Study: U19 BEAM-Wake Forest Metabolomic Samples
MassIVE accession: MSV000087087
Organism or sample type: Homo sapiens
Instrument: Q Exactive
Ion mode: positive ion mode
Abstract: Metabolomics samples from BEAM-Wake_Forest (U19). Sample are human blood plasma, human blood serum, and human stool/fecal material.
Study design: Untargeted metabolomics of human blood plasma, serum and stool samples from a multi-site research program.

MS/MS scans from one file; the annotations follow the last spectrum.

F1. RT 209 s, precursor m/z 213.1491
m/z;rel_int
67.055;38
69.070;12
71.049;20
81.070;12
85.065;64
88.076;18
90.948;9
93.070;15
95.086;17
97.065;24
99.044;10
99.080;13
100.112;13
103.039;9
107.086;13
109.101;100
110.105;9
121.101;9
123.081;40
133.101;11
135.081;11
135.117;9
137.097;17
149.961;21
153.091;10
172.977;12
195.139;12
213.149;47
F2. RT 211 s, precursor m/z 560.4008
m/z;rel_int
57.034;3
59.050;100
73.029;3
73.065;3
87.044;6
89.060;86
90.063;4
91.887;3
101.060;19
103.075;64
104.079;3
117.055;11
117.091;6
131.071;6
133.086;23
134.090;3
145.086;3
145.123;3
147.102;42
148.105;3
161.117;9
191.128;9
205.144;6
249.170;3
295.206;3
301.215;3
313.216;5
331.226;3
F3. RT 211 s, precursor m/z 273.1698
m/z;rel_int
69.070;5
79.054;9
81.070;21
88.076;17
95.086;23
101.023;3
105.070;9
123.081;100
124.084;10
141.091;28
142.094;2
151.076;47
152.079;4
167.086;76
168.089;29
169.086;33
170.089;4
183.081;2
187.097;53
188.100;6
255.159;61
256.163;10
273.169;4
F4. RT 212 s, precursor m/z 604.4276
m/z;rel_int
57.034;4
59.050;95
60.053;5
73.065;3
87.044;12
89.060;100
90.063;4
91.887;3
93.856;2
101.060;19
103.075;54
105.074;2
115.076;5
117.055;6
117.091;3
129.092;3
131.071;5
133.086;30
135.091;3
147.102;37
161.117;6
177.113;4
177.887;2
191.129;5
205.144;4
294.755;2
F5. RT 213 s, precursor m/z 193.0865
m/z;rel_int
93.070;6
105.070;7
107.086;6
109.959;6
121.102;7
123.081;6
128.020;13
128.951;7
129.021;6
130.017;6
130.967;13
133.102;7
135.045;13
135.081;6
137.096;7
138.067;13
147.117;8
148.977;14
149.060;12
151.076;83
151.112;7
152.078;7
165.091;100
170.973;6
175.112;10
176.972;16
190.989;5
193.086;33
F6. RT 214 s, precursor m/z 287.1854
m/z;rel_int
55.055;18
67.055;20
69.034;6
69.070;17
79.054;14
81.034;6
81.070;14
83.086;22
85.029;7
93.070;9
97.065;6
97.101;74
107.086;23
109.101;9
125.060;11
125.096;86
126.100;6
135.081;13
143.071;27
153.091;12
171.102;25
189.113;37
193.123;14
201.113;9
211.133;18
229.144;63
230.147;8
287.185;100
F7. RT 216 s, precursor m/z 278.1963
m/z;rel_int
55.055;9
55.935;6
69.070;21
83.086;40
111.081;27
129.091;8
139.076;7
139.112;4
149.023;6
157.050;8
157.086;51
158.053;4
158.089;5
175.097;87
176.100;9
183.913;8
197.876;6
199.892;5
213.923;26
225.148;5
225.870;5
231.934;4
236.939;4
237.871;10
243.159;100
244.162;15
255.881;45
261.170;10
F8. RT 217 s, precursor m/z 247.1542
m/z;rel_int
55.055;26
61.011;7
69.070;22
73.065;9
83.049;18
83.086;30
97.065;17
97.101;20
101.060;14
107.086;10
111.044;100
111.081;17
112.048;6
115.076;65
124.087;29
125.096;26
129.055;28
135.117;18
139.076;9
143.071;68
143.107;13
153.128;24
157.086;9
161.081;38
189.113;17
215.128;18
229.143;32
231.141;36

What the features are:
F1 (213.1491): Ion formula C12H21O3+; adduct and structure open.
Fragment ions: 67.055 C5H7+ (C7H14O3 lost); 69.070 C5H9+ (C7H12O3 lost); 71.049 C4H7O+ (C8H14O2 lost); 81.070 C6H9+ (C6H12O3 lost); 85.065 C5H9O+ (C7H12O2 lost); 93.070 C7H9+ (C5H12O3 lost); 95.086 C7H11+ (C5H10O3 lost); 97.065 C6H9O+ (C6H12O2 lost); 99.044 C5H7O2+ (C7H14O lost); 99.080 C6H11O+ (C6H10O2 lost); 103.039 C4H7O3+ (C8H14 lost); 107.086 C8H11+ (C4H10O3 lost); 109.101 C8H13+ (C4H8O3 lost); 121.101 C9H13+ (C3H8O3 lost); 123.081 C8H11O+ (C4H10O2 lost); 133.101 C10H13+ (C2H8O3 lost); 135.081 C9H11O+ (C3H10O2 lost); 135.117 C10H15+ (C2H6O3 lost); 137.097 C9H13O+ (C3H8O2 lost); 153.091 C9H13O2+ (C3H8O lost); 195.139 C12H19O2+ (H2O lost); 213.149 C12H21O3+ (precursor)
F2 (560.4008): Likely formula C26H54O11 ([M+NH4]+, ion C26H58NO11+). Likely class: Organooxygen compounds.
Fragment ions: 59.050 C3H7O+; 87.044 C4H7O2+; 89.060 C4H9O2+; 101.060 C5H9O2+; 103.075 C5H11O2+; 117.055 C5H9O3+; 117.091 C6H13O2+; 131.071 C6H11O3+; 133.086 C6H13O3+; 147.102 C7H15O3+; 161.117 C8H17O3+; 191.128 C9H19O4+; 205.144 C10H21O4+
F3 (273.1698): Ion formula C14H25O5+; adduct and structure open. Another ion of the same compound would help confirm this.
Fragment ions: 69.070 C5H9+; 79.054 C6H7+ (C8H18O5 lost); 81.070 C6H9+ (C8H16O5 lost); 95.086 C7H11+ (C7H14O5 lost); 105.070 C8H9+ (C6H16O5 lost); 123.081 C8H11O+ (C6H14O4 lost); 141.091 C8H13O2+ (C6H12O3 lost); 169.086 C9H13O3+ (C5H12O2 lost); 187.097 C9H15O4+ (C5H10O lost); 255.159 C14H23O4+ (H2O lost); 273.169 C14H25O5+ (precursor)
F4 (604.4276): Likely formula C28H58O12 ([M+NH4]+, ion C28H62NO12+). Likely class: Organooxygen compounds.
Fragment ions: 59.050 C3H7O+; 87.044 C4H7O2+; 89.060 C4H9O2+; 101.060 C5H9O2+; 103.075 C5H11O2+; 115.076 C6H11O2+; 117.055 C5H9O3+; 131.071 C6H11O3+; 133.086 C6H13O3+; 147.102 C7H15O3+; 161.117 C8H17O3+; 177.113 C8H17O4+; 191.129 C9H19O4+; 205.144 C10H21O4+
F5 (193.0865): Ion formula C11H13O3+; adduct and structure open.
Fragment ions: 93.070 C7H9+ (C4H4O3 lost); 105.070 C8H9+ (C3H4O3 lost); 107.086 C8H11+ (C3H2O3 lost); 121.102 C9H13+ (C2O3 lost); 123.081 C8H11O+ (C3H2O2 lost); 135.045 C8H7O2+ (C3H6O lost); 135.081 C9H11O+ (C2H2O2 lost); 137.096 C9H13O+ (C2O2 lost); 149.060 C9H9O2+ (C2H4O lost); 151.076 C9H11O2+ (C2H2O lost); 165.091 C10H13O2+ (CO lost); 193.086 C11H13O3+ (precursor)
Possible structures for C11H14O4 [M+H-H2O]+ (probability): COc1ccc(CCC(=O)O)cc1OC 7%; COc1ccc(OC)c(CCC(=O)O)c1 3%; something else 90%
F6 (287.1854): Ion formula probably C15H27O5+.
Fragment ions: 55.055 C4H7+; 67.055 C5H7+; 69.034 C4H5O+; 69.070 C5H9+; 79.054 C6H7+; 81.034 C5H5O+; 81.070 C6H9+; 83.086 C6H11+; 85.029 C4H5O2+; 93.070 C7H9+ (C8H18O5 lost); 97.065 C6H9O+ (C9H18O4 lost); 97.101 C7H13+ (C8H14O5 lost); 107.086 C8H11+ (C7H16O5 lost); 109.101 C8H13+ (C7H14O5 lost); 125.060 C7H9O2+ (C8H18O3 lost); 125.096 C8H13O+ (C7H14O4 lost); 135.081 C9H11O+ (C6H16O4 lost); 143.071 C7H11O3+ (C8H16O2 lost); 153.091 C9H13O2+ (C6H14O3 lost); 171.102 C9H15O3+ (C6H12O2 lost); 189.113 C9H17O4+ (C6H10O lost); 193.123 C12H17O2+ (C3H10O3 lost); 201.113 C10H17O4+ (C5H10O lost); 211.133 C12H19O3+ (C3H8O2 lost); 229.144 C12H21O4+ (C3H6O lost); 287.185 C15H27O5+ (precursor)
F7 (278.1963): Likely formula C13H24O5 ([M+NH4]+, ion C13H28NO5+).
Fragment ions: 55.055 C4H7+; 69.070 C5H9+; 83.086 C6H11+ (C7H17NO5 lost); 111.081 C7H11O+ (C6H17NO4 lost); 129.091 C7H13O2+ (C6H15NO3 lost); 139.076 C8H11O2+ (C5H17NO3 lost); 175.097 C8H15O4+ (C5H13NO lost); 225.148 C13H21O3+ (2 H2O + NH3 lost); 243.159 C13H23O4+ (H2O + NH3 lost); 261.170 C13H25O5+ (NH3 lost)
Possible structures for C13H24O5 [M+NH4]+ (probability): CC(C)(CO)COC(=O)CCCCCCC(=O)O (in silico) 17%; 8-(5-hydroxypentoxy)-8-oxooctanoic acid, O=C(O)CCCCCCC(=O)OCCCCCO 8%; something else 75%
F8 (247.1542): Likely formula C12H22O5 ([M+H]+, ion C12H23O5+).
Fragment ions: 55.055 C4H7+ (C8H16O5 lost); 69.070 C5H9+ (C7H14O5 lost); 73.065 C4H9O+ (C8H14O4 lost); 83.049 C5H7O+ (C7H16O4 lost); 83.086 C6H11+ (C6H12O5 lost); 97.065 C6H9O+ (C6H14O4 lost); 97.101 C7H13+ (C5H10O5 lost); 101.060 C5H9O2+ (C7H14O3 lost); 107.086 C8H11+ (C4H12O5 lost); 111.044 C6H7O2+ (C6H16O3 lost); 111.081 C7H11O+ (C5H12O4 lost); 115.076 C6H11O2+ (C6H12O3 lost); 125.096 C8H13O+ (C4H10O4 lost); 129.055 C6H9O3+ (C6H14O2 lost); 135.117 C10H15+ (C2H8O5 lost); 143.071 C7H11O3+ (C5H12O2 lost); 143.107 C8H15O2+ (C4H8O3 lost); 153.128 C10H17O+ (C2H6O4 lost); 157.086 C8H13O3+ (C4H10O2 lost); 161.081 C7H13O4+ (C5H10O lost); 189.113 C9H17O4+ (C3H6O lost); 215.128 C11H19O4+ (CH4O lost); 229.143 C12H21O4+ (H2O lost)
Possible structures for C12H22O5 [M+H]+ (probability): 9-(3-hydroxypropoxy)-9-oxononanoic acid, O=C(O)CCCCCCCC(=O)OCCCO 18%; 7-(5-hydroxypentoxy)-7-oxoheptanoic acid, O=C(O)CCCCCC(=O)OCCCCCO 6%; 9-(2-methoxyethoxy)-9-oxononanoic acid, COCCOC(=O)CCCCCCCC(=O)O 6%; something else 70%
